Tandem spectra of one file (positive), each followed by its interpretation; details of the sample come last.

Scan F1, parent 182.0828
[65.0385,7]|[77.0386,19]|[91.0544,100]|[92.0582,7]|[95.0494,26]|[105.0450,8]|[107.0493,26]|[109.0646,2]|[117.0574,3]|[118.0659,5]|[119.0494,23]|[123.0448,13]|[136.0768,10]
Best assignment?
Fragments: 123.0448 C7H7O2+, 119.0494 C8H7O+, 107.0493 C7H7O+, 95.0494 C6H7O+, 91.0544 C7H7+, 77.0386 C6H5+. [M+H]+, C9H11NO3, NC(Cc1ccc(O)cc1)C(=O)O, Tyrosine [level 2]. (Organic acids and derivatives / Carboxylic acids and derivatives). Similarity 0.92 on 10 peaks. Elutes at 29 s.

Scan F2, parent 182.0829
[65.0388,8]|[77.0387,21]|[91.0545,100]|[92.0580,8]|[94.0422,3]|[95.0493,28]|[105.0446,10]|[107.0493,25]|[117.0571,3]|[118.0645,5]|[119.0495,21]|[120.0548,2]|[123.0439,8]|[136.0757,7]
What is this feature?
Losses: C2H5NO2 (glycine) to 107.0493. Diagnostic: 107.0493 hydroxybenzyl, 91.0545 benzyl/tropylium, 77.0387 phenyl. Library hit: Tyrosine; C9H11NO3; [M+H]+; NC(Cc1ccc(O)cc1)C(=O)O. Compound class: Carboxylic acids and derivatives. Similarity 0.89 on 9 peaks. Elutes at 32 s.

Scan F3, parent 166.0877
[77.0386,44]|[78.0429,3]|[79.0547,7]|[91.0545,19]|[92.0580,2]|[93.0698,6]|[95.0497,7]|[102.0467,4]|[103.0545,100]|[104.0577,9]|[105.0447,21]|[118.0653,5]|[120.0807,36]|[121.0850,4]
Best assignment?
Characteristic ions: 77.0386 phenyl. [M+H]+ of Phenylalanine (C9H11NO2); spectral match. NC(Cc1ccccc1)C(=O)O. Class: Organic acids and derivatives / Carboxylic acids and derivatives. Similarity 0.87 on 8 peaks. Elutes at 55 s.

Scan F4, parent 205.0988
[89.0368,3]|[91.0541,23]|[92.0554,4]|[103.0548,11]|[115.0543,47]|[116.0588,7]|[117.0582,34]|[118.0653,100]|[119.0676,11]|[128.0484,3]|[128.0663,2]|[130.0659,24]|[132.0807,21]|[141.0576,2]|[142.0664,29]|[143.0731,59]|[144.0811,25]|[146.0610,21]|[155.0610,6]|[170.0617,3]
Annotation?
Fragments: 144.0811 C10H10N+, 142.0664 C10H8N+, 118.0653 C8H8N+, 115.0543 C9H7+. Likely formula C11H12N2O2 ([M+H]+, ion C11H13N2O2+). Class: Indoles and derivatives. Elutes at 148 s.
Possible structures for C11H12N2O2 [M+H]+ (probability): Tryptophan, NC(Cc1c[nH]c2ccccc12)C(=O)O 0.16 | none of these 0.84

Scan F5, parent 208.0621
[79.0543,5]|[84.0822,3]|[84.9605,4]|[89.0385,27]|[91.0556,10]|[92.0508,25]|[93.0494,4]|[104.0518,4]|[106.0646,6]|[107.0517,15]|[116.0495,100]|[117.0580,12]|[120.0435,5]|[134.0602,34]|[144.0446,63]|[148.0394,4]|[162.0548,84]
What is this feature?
Peaks explained: 162.0548 C9H8NO2+, 144.0446 C9H6NO+, 134.0602 C8H8NO+, 116.0495 C8H6N+, 92.0508 C6H6N+, 89.0385 C7H5+. Likely formula C10H9NO4 ([M+H]+, ion C10H10NO4+). Class: Indoles and derivatives. Elutes at 178 s.
Possible structures for C10H9NO4 [M+H]+ (probability): 2-(7-hydroxy-2-oxo-1,3-dihydroindol-3-yl)acetic acid, O=C(O)CC1C(=O)Nc2c(O)cccc21 0.14 | 2-(6-hydroxy-2-oxo-1,3-dihydroindol-3-yl)acetic acid, O=C(O)CC1C(=O)Nc2cc(O)ccc21 0.05 | 2-(5-hydroxy-2-oxo-1,3-dihydroindol-3-yl)acetic acid, O=C(O)CC1C(=O)Nc2ccc(O)cc21 (in silico) 0.03 | none of these 0.78

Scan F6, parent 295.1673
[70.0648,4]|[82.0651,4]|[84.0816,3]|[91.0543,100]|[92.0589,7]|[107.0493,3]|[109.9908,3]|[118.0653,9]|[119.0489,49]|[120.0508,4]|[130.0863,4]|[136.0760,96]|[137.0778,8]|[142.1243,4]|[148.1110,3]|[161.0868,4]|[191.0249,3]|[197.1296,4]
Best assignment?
[M+H]+ of C15H22N2O4: H-Tyr-Leu-OH, CC(C)CC(NC(=O)C(N)Cc1ccc(O)cc1)C(=O)O, or an isomer much like it. Class: Carboxylic acids and derivatives. Elutes at 179 s.
Possible structures for C15H22N2O4 [M+H]+ (probability): H-Tyr-Leu-OH, CC(C)CC(NC(=O)C(N)Cc1ccc(O)cc1)C(=O)O 0.39 | H-Tyr-Ile-OH, CCC(C)C(NC(=O)C(N)Cc1ccc(O)cc1)C(=O)O 0.09 | none of these 0.52

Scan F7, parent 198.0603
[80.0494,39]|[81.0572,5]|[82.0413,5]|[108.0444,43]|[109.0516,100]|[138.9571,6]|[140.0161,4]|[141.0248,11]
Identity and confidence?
Main product ions: 140.0161 C6H6NOS+, 108.0444 C6H6NO+, 80.0494 C5H6N+. Likely formula C9H11NO2S ([M+H]+, ion C9H12NO2S+). Elutes at 195 s.
Possible structures for C9H11NO2S [M+H]+ (probability): N-(4-hydroxy-3-methylsulfanylphenyl)acetamide, CSc1cc(NC(C)=O)ccc1O 0.36 | N-(3-hydroxy-4-methylsulfanylphenyl)acetamide, CSc1ccc(NC(C)=O)cc1O 0.09 | none of these 0.55

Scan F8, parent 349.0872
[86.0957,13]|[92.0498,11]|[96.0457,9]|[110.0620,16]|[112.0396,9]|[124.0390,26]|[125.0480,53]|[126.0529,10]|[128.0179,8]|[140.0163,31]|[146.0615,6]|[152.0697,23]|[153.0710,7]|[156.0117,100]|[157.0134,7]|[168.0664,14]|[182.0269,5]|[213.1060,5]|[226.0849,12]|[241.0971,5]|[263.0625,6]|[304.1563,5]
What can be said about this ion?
Fragment formulas: 168.0664 C8H10NO3+, 156.0117 C6H6NO2S+, 140.0163 C6H6NOS+, 124.0390 C6H6NO2+. Likely formula C16H16N2O5S ([M+H]+, ion C16H17N2O5S+). Elutes at 204 s.

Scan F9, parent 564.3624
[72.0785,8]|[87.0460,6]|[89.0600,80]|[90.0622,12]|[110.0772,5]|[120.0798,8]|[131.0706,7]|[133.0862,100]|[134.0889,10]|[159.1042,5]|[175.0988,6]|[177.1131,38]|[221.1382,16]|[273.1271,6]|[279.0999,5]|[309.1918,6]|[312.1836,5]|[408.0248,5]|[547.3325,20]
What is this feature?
Ion formula C24H54NO13+; adduct and structure open. Class: Organooxygen compounds. Elutes at 210 s.

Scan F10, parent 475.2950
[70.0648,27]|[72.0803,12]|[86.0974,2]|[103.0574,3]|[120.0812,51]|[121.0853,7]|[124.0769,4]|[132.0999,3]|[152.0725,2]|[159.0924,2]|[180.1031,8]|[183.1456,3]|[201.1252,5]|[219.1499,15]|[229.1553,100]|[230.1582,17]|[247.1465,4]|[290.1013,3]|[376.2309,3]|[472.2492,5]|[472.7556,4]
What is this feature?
Fragment formulas: 229.1553 C11H21N2O3+, 120.0812 C8H10N+, 70.0648 C4H8N+. Likely formula C25H38N4O5 ([M+H]+, ion C25H39N4O5+). Elutes at 237 s.
Possible structures for C25H38N4O5 [M+H]+ (probability): CCC(C)C(NC(=O)C1CCCN1C(=O)C(Cc1ccccc1)NC(=O)C(N)C(C)C)C(=O)O (in silico) 0.12 | CC(C)CC(NC(=O)C1CCCN1C(=O)C(Cc1ccccc1)NC(=O)C(N)C(C)C)C(=O)O (in silico) 0.05 | none of these 0.83

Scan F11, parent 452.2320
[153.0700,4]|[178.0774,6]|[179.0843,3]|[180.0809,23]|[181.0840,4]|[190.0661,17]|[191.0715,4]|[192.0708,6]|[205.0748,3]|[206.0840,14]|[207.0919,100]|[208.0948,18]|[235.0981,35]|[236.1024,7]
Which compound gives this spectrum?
[M+H]+ of Valeryl-4-hydroxyvalsartan (C24H29N5O4); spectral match. c1cc(-c2ccccc2-c2nn[nH]n2)ccc1CN(C(=O)CCC(C)O)C(C(=O)O)C(C)C. Compound class: Organic acids and derivatives > Carboxylic acids and derivatives. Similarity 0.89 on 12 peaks. Elutes at 283 s.

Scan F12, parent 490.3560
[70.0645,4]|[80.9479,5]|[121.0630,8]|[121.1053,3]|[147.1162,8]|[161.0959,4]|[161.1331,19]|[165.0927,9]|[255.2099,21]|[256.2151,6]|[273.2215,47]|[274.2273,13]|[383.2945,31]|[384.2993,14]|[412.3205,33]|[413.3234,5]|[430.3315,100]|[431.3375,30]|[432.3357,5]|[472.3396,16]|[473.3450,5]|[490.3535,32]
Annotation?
Main product ions: 430.3315 C27H44NO3+, 273.2215 C19H29O+. Likely formula C29H47NO5 ([M+H]+, ion C29H48NO5+). Class: Steroids and steroid derivatives. Elutes at 294 s.
Possible structures for C29H47NO5 [M+H]+ (probability): CC(=O)OC1CC(CO)CNC12OC1CC3C4CCC5CC(O)CCC5(C)C4CCC3(C)C1C2C (in silico) 0.15 | CC(=O)OC1CCC2(C)C(CCC3C2CCC2(C)C3CC3OC4(NCC(CO)CC4O)C(C)C32)C1 (in silico) 0.03 | none of these 0.82

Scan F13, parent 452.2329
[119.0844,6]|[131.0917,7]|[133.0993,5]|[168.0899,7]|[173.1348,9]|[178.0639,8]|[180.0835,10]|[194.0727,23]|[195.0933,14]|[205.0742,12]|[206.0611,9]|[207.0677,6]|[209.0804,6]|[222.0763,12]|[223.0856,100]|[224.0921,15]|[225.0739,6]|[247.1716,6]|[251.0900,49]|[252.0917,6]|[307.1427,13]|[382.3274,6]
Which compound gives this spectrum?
Main product ions: 247.1716 C16H23O2+, 209.0804 C11H13O4+, 207.0677 C12H7N4+, 206.0611 C14H8NO+, 195.0933 C13H11N2+, 194.0727 C12H8N3+. Likely formula C24H29N5O4 ([M+H]+, ion C24H30N5O4+). Class: Carboxylic acids and derivatives. Elutes at 322 s.
Possible structures for C24H29N5O4 [M+H]+ (probability): CCCCC(=O)N(Cc1ccc(-c2ccccc2-c2nn[nH]n2)c(O)c1)C(C(=O)O)C(C)C (in silico) 0.09 | Valeryl-4-hydroxyvalsartan, CC(O)CCC(=O)N(Cc1ccc(-c2ccccc2-c2nn[nH]n2)cc1)C(C(=O)O)C(C)C 0.04 | none of these 0.87

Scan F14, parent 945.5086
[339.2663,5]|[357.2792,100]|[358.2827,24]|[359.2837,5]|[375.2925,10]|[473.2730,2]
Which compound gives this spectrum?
Ion formula C48H81O14S2+; adduct and structure open. Class: Steroids and steroid derivatives. Elutes at 324 s.
Possible structures for C24H40O7S [2M+H]+ (probability): Ursodeoxycholic acid 3-sulfate, CC(CCC(=O)O)C1CCC2C3C(O)CC4CC(OS(=O)(=O)O)CCC4(C)C3CCC12C 0.13 | CC(CCC(=O)O)C1CCC2C3CCC4CC(OS(=O)(=O)O)CCC4(C)C3CC(O)C12C 0.12 | deoxycholic acid 12-sulfate, CC(CCC(=O)O)C1CCC2C3CCC4CC(O)CCC4(C)C3CC(OS(=O)(=O)O)C12C 0.06 | Chenodeoxycholic acid sulfate, CC(CCC(=O)O)C1CCC2C3C(OS(=O)(=O)O)CC4CC(O)CCC4(C)C3CCC12C 0.04 | none of these 0.65

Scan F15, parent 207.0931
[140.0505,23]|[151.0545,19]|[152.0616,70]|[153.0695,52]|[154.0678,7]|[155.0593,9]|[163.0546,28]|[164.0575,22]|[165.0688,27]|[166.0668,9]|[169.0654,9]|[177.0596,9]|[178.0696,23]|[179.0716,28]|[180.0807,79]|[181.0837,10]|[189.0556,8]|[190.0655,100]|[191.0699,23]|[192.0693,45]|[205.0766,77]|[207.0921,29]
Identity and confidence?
Fragments: 190.0655 C14H8N+, 180.0807 C13H10N+, 163.0546 C13H7+, 153.0695 C12H9+. Likely formula C14H10N2 ([M+H]+, ion C14H11N2+). Elutes at 344 s.
Possible structures for C14H10N2 [M+H]+ (probability): Phenanthrene-9,10-diimine, N=C1C(=N)c2ccccc2-c2ccccc21 0.08 | C1=c2cccc3c2=C(NN1)c1ccccc1-3 0.05 | phenanthrene-1,2-diimine, N=C1C=Cc2c(ccc3ccccc23)C1=N 0.03 | none of these 0.84

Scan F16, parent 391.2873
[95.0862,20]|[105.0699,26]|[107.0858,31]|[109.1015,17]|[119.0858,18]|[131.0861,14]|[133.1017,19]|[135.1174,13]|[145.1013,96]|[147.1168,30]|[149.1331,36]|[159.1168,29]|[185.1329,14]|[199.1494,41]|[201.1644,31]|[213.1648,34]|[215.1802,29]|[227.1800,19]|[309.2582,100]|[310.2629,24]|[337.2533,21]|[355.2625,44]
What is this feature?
Peaks explained: 309.2582 C23H33+, 145.1013 C11H13+. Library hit: 12-Ketolithocholic acid; C24H38O4; [M+H]+; CC(CCC(=O)O)C1CCC2C3CCC4CC(O)CCC4(C)C3CC(=O)C12C. Belongs to Lipids and lipid-like molecules > Steroids and steroid derivatives. Elutes at 355 s.

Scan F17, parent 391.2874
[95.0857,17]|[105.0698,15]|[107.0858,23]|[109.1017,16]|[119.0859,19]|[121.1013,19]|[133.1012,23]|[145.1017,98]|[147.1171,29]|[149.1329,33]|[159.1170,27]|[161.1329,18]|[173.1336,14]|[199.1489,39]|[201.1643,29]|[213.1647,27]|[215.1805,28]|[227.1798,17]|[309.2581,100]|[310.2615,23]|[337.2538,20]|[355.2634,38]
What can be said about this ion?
Assigned ions: 355.2634 C24H35O2+, 309.2581 C23H33+, 199.1489 C15H19+, 149.1329 C11H17+, 147.1171 C11H15+, 145.1017 C11H13+. [M+H]+ of 12-Ketolithocholic acid (C24H38O4); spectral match. C12CCC3C(CC(=O)C4(C)C(C(C)CCC(=O)O)CCC34)C1(C)CCC(O)C2. Belongs to Lipids and lipid-like molecules > Steroids and steroid derivatives. Elutes at 356 s.

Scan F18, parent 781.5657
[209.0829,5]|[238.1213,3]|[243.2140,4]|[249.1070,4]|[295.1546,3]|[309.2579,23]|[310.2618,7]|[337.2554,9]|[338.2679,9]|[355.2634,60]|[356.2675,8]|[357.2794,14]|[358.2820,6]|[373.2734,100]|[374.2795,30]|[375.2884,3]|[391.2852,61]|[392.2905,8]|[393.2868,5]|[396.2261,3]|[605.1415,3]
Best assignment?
Assigned ions: 391.2852 C24H39O4+, 373.2734 C24H37O3+, 355.2634 C24H35O2+, 309.2579 C23H33+. Ion formula C48H77O8+; adduct and structure open. Class: Steroids and steroid derivatives. Elutes at 358 s.

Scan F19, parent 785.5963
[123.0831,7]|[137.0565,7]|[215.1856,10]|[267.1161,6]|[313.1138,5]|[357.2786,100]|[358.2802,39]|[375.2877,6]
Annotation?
Fragments: 375.2877 C24H39O3+, 357.2786 C24H37O2+, 267.1161 C21H15+. Ion formula C48H81O8+; adduct and structure open. Elutes at 371 s.

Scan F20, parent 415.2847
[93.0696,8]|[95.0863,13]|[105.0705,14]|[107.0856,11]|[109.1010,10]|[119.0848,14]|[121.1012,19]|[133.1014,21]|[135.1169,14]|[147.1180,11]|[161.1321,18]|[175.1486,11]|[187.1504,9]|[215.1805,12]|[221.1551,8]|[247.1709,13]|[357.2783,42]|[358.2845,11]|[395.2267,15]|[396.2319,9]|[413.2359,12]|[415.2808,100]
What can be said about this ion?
Main product ions: 133.1014 C10H13+, 121.1012 C9H13+. Ion formula C24H40NaO4+; adduct and structure open. Class: Steroids and steroid derivatives. Elutes at 375 s.

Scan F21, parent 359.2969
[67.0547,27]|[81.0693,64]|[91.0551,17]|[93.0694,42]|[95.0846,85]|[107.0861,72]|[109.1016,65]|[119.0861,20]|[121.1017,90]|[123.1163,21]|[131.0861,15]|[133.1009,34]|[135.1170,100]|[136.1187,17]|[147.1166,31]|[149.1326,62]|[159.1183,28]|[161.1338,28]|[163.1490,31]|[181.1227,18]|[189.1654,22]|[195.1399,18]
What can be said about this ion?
Peaks explained: 135.1170 C10H15+, 121.1017 C9H13+. Level 2: Lithocholic acid | C24H40O3 | [M+H-H2O]+ | CC(CCC(=O)O)C1CCC2C3CCC4CC(O)CCC4(C)C3CCC12C. Belongs to Lipids and lipid-like molecules > Steroids and steroid derivatives. Elutes at 431 s.

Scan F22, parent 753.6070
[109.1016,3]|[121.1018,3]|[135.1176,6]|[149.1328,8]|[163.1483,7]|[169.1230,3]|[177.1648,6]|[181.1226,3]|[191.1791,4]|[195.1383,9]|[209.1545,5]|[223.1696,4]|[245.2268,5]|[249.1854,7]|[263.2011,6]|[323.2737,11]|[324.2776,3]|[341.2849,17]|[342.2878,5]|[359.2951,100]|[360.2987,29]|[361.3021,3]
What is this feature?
Fragments: 359.2951 C24H39O2+, 341.2849 C24H37O+, 323.2737 C24H35+, 195.1383 C12H19O2+. Ion formula C48H81O6+; adduct and structure open. Class: Steroids and steroid derivatives. Elutes at 437 s.

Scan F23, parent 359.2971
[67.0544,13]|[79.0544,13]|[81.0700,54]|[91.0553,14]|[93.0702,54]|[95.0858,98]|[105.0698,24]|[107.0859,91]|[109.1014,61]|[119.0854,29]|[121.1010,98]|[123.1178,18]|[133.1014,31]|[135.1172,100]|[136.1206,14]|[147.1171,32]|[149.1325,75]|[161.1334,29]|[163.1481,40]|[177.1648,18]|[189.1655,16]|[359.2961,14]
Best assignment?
Fragments: 135.1172 C10H15+, 121.1010 C9H13+, 107.0859 C8H11+, 95.0858 C7H11+. Ion formula C24H39O2+; adduct and structure open. Class: Steroids and steroid derivatives. Possibly formed in the source. Elutes at 437 s.

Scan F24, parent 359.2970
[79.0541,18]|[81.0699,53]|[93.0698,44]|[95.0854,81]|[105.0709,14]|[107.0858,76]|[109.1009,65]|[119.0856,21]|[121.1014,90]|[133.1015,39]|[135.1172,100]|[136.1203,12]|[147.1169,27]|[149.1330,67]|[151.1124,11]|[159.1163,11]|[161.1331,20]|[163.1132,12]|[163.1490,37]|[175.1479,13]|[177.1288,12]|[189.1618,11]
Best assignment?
Main product ions: 135.1172 C10H15+, 121.1014 C9H13+, 107.0858 C8H11+, 95.0854 C7H11+. Ion formula C24H39O2+; adduct and structure open. Class: Steroids and steroid derivatives. Possibly formed in the source. Elutes at 438 s.

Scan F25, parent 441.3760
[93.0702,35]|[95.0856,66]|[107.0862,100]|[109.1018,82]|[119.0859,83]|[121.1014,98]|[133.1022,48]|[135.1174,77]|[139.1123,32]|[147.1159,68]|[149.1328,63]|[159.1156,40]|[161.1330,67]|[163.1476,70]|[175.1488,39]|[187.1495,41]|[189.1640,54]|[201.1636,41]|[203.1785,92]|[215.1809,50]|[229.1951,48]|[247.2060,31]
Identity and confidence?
Main product ions: 121.1014 C9H13+, 107.0862 C8H11+. Ion formula C30H49O2+; adduct and structure open. Class: Prenol lipids. Elutes at 461 s.

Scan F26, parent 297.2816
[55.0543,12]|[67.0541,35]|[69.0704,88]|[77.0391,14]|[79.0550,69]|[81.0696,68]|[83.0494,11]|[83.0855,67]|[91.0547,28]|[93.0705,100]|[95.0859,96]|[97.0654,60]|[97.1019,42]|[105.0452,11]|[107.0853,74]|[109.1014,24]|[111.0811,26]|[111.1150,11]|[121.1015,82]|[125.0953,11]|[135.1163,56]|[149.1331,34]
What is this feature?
Main product ions: 95.0859 C7H11+, 93.0705 C7H9+. Ion formula C19H37O2+; adduct and structure open. Class: Fatty Acyls. Elutes at 514 s.

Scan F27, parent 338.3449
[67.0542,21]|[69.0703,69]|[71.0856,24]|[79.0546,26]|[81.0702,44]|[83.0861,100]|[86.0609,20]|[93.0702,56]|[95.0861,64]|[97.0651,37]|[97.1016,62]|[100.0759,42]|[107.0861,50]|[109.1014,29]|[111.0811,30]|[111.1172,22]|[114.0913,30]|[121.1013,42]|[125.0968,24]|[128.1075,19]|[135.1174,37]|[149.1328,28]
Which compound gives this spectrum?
Main product ions: 83.0861 C6H11+, 69.0703 C5H9+. Ion formula C22H44NO+; adduct and structure open. Class: Fatty Acyls. Elutes at 592 s.

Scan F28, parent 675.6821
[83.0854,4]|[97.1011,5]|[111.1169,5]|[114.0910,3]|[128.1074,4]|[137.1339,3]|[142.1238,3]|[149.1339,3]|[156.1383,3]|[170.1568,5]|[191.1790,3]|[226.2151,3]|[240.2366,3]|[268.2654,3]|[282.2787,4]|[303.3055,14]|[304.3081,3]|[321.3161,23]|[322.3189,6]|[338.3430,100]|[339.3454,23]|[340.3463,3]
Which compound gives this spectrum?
Peaks explained: 338.3430 C22H44NO+, 321.3161 C22H41O+. Ion formula C44H87N2O2+; adduct and structure open. Class: Fatty Acyls. Elutes at 593 s.

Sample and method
Sample origin: Homo sapiens
Acquired on: maXis
Study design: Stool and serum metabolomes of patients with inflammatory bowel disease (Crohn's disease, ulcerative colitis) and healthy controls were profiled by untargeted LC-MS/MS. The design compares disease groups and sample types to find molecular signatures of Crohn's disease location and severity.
Material: feces
Clinical group: Crohn's disease
Title: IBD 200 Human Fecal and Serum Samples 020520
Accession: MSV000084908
